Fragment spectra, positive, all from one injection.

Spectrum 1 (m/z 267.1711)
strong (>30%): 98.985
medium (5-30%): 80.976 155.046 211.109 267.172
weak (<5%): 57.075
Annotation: Fragments: 211.109 C8H20O4P+, 98.985 H4O4P+. C12H27O4P, seen as [M+H]+; assigned to Tributyl phosphate, CCCCOP(=O)(OCCCC)OCCCC. Likely class: Organic phosphoric acids and derivatives. Confidence 0.92. Observed at 71 s.
Chance of each structure for C12H27O4P [M+H]+: 92% Tributyl phosphate, CCCCOP(=O)(OCCCC)OCCCC | 8% other

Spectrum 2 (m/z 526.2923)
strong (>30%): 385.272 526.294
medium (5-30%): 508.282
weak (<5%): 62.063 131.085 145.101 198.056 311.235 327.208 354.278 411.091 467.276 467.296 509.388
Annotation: Level 3: LPE 22:6 | C27H44NO7P | [M+H]+. Observed at 82 s.

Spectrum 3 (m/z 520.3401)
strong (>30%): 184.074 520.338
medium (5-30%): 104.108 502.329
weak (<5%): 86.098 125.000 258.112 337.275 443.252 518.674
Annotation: Assigned ions: 502.329 C26H49NO6P+, 184.074 C5H15NO4P+. lysophosphatidylcholine; LPC 18:2; C26H50NO7P; [M+H]+. Observed at 84 s.

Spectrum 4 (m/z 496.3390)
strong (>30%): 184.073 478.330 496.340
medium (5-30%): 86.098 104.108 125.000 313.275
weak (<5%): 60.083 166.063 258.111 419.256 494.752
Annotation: Lipid: LPC 16:0 (C24H50NO7P, [M+H]+). Observed at 99 s.

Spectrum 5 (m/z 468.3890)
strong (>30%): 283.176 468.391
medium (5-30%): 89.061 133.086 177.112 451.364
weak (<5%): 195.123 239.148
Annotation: Peaks explained: 451.364 C24H51O7+, 283.176 C12H27O7+. C24H54NO7+; most likely C24H50O7 as [M+NH4]+. No structure assigned. Likely class: Organooxygen compounds. Confidence 0.98. Observed at 104 s.
Chance of each structure for C24H50O7 [M+NH4]+: 45% Hexaethylene glycol monododecyl ether, CCCCCCCCCCCCOCCOCCOCCOCCOCCOCCO | 4% CCCCCCCCCCC(C)OCCOCCOCCOCCOCCOCCO (in silico) | 3% CCCCCCCC(CCCC)OCCOCCOCCOCCOCCOCCO | 48% other

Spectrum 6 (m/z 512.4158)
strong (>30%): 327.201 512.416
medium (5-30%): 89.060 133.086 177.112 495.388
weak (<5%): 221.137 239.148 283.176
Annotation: Main product ions: 495.388 C26H55O8+, 327.201 C14H31O8+, 133.086 C6H13O3+, 89.060 C4H9O2+. C26H58NO8+; most likely C26H54O8 as [M+NH4]+. No structure assigned. Confidence 0.97. Observed at 104 s.
Chance of each structure for C26H54O8 [M+NH4]+: 18% Dodecylheptaglycol, CCCCCCCCCCCCOCCOCCOCCOCCOCCOCCOCCO | 7% CCCCCCCCCCC(C)OCCOCCOCCOCCOCCOCCOCCO (in silico) | 6% CCCCCCCC(CCCC)OCCOCCOCCOCCOCCOCCOCCO | 69% other

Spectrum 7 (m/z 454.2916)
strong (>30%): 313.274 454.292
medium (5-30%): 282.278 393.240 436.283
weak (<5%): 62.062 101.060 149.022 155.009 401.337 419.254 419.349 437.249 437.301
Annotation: Peaks explained: 436.283 C21H43NO6P+, 313.274 C19H37O3+, 282.278 C18H36NO+. LPE 16:0, C21H44NO7P, [M+H]+; lysophosphatidylethanolamine by its class-specific fragments. Observed at 109 s.

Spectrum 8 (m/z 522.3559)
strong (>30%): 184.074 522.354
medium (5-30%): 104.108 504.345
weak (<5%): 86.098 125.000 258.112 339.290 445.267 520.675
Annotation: Fragments: 504.345 C26H51NO6P+, 184.074 C5H15NO4P+. Lipid: LPC 18:1 (C26H52NO7P, [M+H]+). Observed at 115 s.

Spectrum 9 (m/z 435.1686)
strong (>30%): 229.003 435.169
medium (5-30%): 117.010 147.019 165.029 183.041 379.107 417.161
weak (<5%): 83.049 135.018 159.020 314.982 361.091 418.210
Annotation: Fragments: 417.161 C19H31O6P2+, 379.107 C15H25O7P2+, 229.003 C5H11O6P2+. C19H33O7P2+; most likely C19H32O7P2 as [M+H]+. No structure assigned. Confidence 0.94. Observed at 120 s.
Chance of each structure for C19H32O7P2 [M+H]+: 20% CC(C)(C)c1ccc(OP2OCC(CO)(COP(O)O)CO2)c(C(C)(C)C)c1 (in silico) | 80% other

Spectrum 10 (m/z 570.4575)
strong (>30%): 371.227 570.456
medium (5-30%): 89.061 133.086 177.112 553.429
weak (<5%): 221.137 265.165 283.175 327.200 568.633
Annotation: Main product ions: 553.429 C29H61O9+, 371.227 C16H35O9+, 177.112 C8H17O4+, 133.086 C6H13O3+. C29H64NO9+; most likely C29H60O9 as [M+NH4]+. No structure assigned. Likely class: Organooxygen compounds. Confidence 0.96. Observed at 121 s.
Chance of each structure for C29H60O9 [M+NH4]+: 23% CCCCCCCCCCCC(C)OCCOCCOCCOCCOCCOCCOCCOCCO | 6% CCCCCCCCCCCCCOCCOCCOCCOCCOCCOCCOCCOCCO | 3% CCCCCCC(CCCCCC)OCCOCCOCCOCCOCCOCCOCCOCCO (in silico) | 68% other

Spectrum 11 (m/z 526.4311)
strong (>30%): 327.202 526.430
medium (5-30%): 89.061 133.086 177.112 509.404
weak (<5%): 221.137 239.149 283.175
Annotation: Peaks explained: 509.404 C27H57O8+, 327.202 C14H31O8+. C27H60NO8+; most likely C27H56O8 as [M+NH4]+. No structure assigned. Confidence 0.92. Observed at 123 s.

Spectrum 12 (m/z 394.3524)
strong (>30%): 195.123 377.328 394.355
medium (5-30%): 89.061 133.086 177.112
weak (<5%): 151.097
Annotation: Assigned ions: 377.328 C21H45O5+, 195.123 C8H19O5+. C21H48NO5+; most likely C21H44O5 as [M+NH4]+. No structure assigned. Confidence 0.95. Observed at 135 s.
Chance of each structure for C21H44O5 [M+NH4]+: 26% 2-[2-[2-(2-tridecoxyethoxy)ethoxy]ethoxy]ethanol, CCCCCCCCCCCCCOCCOCCOCCOCCO | 3% 2-[2-[2-[2-(11-methyldodecoxy)ethoxy]ethoxy]ethoxy]ethanol, CC(C)CCCCCCCCCCOCCOCCOCCOCCO | 71% other

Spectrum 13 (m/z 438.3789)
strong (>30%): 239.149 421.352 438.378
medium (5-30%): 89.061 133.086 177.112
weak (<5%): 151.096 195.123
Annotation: Fragment formulas: 421.352 C23H49O6+, 239.149 C10H23O6+. C23H52NO6+; most likely C23H48O6 as [M+NH4]+. No structure assigned. Likely class: Organooxygen compounds. Confidence 0.98. Observed at 135 s.
Chance of each structure for C23H48O6 [M+NH4]+: 20% 2-[2-[2-[2-(2-tridecoxyethoxy)ethoxy]ethoxy]ethoxy]ethanol, CCCCCCCCCCCCCOCCOCCOCCOCCOCCO | 8% CCCCCCCCCCCC(C)OCCOCCOCCOCCOCCO (in silico) | 3% CC(C)CC(C)CCCC(C)CCOCCOCCOCCOCCOCCO | 69% other

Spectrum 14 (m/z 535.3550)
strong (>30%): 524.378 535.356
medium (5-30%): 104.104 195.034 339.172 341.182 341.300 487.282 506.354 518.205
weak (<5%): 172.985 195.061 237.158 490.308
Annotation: No confident match or formula. Observed at 150 s.

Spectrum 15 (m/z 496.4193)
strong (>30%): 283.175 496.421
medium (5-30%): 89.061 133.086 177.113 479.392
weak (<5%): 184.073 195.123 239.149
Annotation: Fragment formulas: 479.392 C26H55O7+, 283.175 C12H27O7+. C26H58NO7+; most likely C26H54O7 as [M+NH4]+. No structure assigned. Confidence 0.99. Observed at 158 s.
Chance of each structure for C26H54O7 [M+NH4]+: 30% 3,6,9,12,15,18-Hexaoxadotriacontan-1-ol, CCCCCCCCCCCCCCOCCOCCOCCOCCOCCOCCO | 7% CCCCCCCCCCCCC(C)OCCOCCOCCOCCOCCOCCO (in silico) | 63% other

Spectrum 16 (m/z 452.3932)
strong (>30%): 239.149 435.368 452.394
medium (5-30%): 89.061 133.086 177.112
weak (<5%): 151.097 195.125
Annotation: Fragment formulas: 435.368 C24H51O6+, 239.149 C10H23O6+. C24H54NO6+; most likely C24H50O6 as [M+NH4]+. No structure assigned. Confidence 0.98. Observed at 161 s.
Chance of each structure for C24H50O6 [M+NH4]+: 43% CCCCCCCCCCCCCCOCCOCCOCCOCCOCCO | 5% CCCCCCCCCCCCC(C)OCCOCCOCCOCCOCCO (in silico) | 52% other

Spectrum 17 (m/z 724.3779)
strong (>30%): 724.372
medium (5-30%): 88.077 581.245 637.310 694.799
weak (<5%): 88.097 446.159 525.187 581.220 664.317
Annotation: Unassigned. Observed at 164 s.

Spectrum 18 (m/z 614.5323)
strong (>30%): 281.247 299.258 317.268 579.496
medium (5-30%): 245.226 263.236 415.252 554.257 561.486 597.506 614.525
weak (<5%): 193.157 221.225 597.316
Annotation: Assigned ions: 579.496 C36H67O5+, 317.268 C18H37O4+, 299.258 C18H35O3+, 281.247 C18H33O2+. C36H72NO6+; most likely C36H68O6 as [M+NH4]+. No structure assigned. Confidence 0.91. Observed at 180 s.

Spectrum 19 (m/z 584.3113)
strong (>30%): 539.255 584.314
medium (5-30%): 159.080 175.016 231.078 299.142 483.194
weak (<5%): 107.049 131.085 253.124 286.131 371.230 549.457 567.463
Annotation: Unknown. Observed at 182 s.

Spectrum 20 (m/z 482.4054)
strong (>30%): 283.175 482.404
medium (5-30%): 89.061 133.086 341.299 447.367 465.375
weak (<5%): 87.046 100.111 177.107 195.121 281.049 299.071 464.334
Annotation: Fragment formulas: 447.367 C25H51O6+, 283.175 C12H27O7+. C25H56NO7+; most likely C25H52O7 as [M+NH4]+. No structure assigned. Likely class: Organooxygen compounds. Confidence 0.90. Observed at 184 s.
Chance of each structure for C25H52O7 [M+NH4]+: 22% CCCCCCCCCCCCCOCCOCCOCCOCCOCCOCCO | 10% CCCCCCCCCCCC(C)OCCOCCOCCOCCOCCOCCO (in silico) | 68% other

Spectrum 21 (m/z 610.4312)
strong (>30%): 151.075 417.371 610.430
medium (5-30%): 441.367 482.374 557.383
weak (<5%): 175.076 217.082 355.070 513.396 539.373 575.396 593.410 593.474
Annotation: Fragment formulas: 557.383 C34H53O6+, 417.371 C28H49O2+, 151.075 C9H11O2+. C34H60NO8+; most likely C34H56O8 as [M+NH4]+. No structure assigned. Confidence 1.00. Observed at 185 s.
Chance of each structure for C34H56O8 [M+NH4]+: 19% Cc1c(OC2OC(C(=O)O)C(O)C(O)C2O)cc2c(c1C)OC(C)(CCCC(C)CCCC(C)CCCC(C)C)CC2 (in silico) | 81% other

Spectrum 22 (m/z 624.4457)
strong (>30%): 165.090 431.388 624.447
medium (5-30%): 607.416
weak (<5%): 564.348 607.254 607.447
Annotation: Fragments: 431.388 C29H51O2+, 165.090 C10H13O2+. C35H62NO8+; most likely C35H58O8 as [M+NH4]+. No structure assigned. Confidence 1.00. Observed at 195 s.
Chance of each structure for C35H58O8 [M+NH4]+: 23% Cc1c(C)c2c(c(C)c1OC1OC(C(=O)O)C(O)C(O)C1O)CCC(C)(CCCC(C)CCCC(C)CCCC(C)C)O2 (in silico) | 77% other

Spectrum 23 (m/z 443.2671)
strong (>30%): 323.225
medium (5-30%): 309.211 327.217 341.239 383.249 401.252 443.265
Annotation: No confident match or formula. Observed at 197 s.

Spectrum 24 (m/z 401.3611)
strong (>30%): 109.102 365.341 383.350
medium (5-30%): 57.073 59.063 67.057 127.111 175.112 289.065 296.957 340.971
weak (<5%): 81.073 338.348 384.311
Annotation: C24H49O4+; most likely C24H48O4 as [M+H]+. No structure assigned. Likely class: Fatty Acyls. Confidence 0.97. Observed at 225 s.

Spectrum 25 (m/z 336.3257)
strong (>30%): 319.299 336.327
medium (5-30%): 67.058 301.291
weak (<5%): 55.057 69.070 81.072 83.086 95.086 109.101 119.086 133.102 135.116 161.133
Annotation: Fragment formulas: 319.299 C22H39O+, 301.291 C22H37+, 95.086 C7H11+. The ion is C22H42NO+. Confidence 0.99. Observed at 237 s.

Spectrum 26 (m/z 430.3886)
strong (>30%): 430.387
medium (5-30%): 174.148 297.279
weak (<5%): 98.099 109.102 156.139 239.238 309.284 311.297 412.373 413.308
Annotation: Assigned ions: 311.297 C20H39O2+, 297.279 C19H37O2+, 156.139 C9H18NO+. The ion is C25H52NO4+. Confidence 1.00. Observed at 248 s.

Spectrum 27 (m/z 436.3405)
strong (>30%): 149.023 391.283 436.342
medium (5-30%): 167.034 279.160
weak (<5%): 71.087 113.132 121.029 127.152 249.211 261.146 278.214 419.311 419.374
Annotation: Fragments: 391.283 C24H39O4+, 149.023 C8H5O3+. C26H46NO4+; most likely C26H42O4 as [M+NH4]+. No structure assigned. Likely class: Benzene and substituted derivatives. Confidence 0.94. Observed at 253 s.

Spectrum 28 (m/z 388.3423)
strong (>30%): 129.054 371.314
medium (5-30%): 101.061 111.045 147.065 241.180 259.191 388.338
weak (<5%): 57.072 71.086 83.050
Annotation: Fragment formulas: 371.314 C22H43O4+, 259.191 C14H27O4+, 147.065 C6H11O4+, 129.054 C6H9O3+, 111.045 C6H7O2+. The ion is C22H46NO4+. Confidence 1.00. Observed at 258 s.

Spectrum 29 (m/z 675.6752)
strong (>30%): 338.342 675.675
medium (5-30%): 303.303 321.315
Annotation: Main product ions: 338.342 C22H44NO+, 321.315 C22H41O+, 303.303 C22H39+. The ion is C44H87N2O2+. Confidence 0.98. Observed at 275 s.

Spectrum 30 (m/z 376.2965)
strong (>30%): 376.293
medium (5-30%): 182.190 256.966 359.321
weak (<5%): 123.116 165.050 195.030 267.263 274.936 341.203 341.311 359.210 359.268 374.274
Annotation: No confident match or formula. Observed at 279 s.

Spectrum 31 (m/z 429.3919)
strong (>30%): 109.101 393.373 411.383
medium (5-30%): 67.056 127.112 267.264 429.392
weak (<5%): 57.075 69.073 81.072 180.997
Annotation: Fragments: 411.383 C26H51O3+, 393.373 C26H49O2+, 127.112 C8H15O+, 109.101 C8H13+. C26H53O4+; most likely C26H52O4 as [M+H]+. No structure assigned. Likely class: Fatty Acyls. Confidence 1.00. Observed at 279 s.

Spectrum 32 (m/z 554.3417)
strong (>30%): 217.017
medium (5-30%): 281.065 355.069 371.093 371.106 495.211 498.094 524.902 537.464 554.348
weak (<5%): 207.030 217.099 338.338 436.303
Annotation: Unknown. Observed at 280 s.

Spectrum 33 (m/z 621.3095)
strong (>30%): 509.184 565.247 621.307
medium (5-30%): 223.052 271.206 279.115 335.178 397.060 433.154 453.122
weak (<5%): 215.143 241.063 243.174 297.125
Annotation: Main product ions: 565.247 C29H43O7P2+, 509.184 C25H35O7P2+, 453.122 C21H27O7P2+, 279.115 C15H20O3P+. C33H51O7P2+; most likely C33H50O7P2 as [M+H]+. No structure assigned. Confidence 0.95. Observed at 288 s.
Chance of each structure for C33H50O7P2 [M+H]+: 30% CC(C)(C)c1ccc(OP2OCC3(CO2)COP(=O)(Oc2ccc(C(C)(C)C)cc2C(C)(C)C)OC3)c(C(C)(C)C)c1 | 4% CC(C)(C)c1ccc(OP2(=O)OCC3(CO2)COP(=O)(c2ccc(C(C)(C)C)cc2C(C)(C)C)OC3)c(C(C)(C)C)c1 (in silico) | 66% other

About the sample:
Species: Homo sapiens
Study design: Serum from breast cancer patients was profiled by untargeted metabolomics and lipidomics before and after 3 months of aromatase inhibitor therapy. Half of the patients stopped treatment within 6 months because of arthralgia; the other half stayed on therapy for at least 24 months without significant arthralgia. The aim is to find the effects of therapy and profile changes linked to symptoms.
Treatment: aromatase inhibitor therapy
Material: serum
Time: 3 months
Method: positive mode
Clinical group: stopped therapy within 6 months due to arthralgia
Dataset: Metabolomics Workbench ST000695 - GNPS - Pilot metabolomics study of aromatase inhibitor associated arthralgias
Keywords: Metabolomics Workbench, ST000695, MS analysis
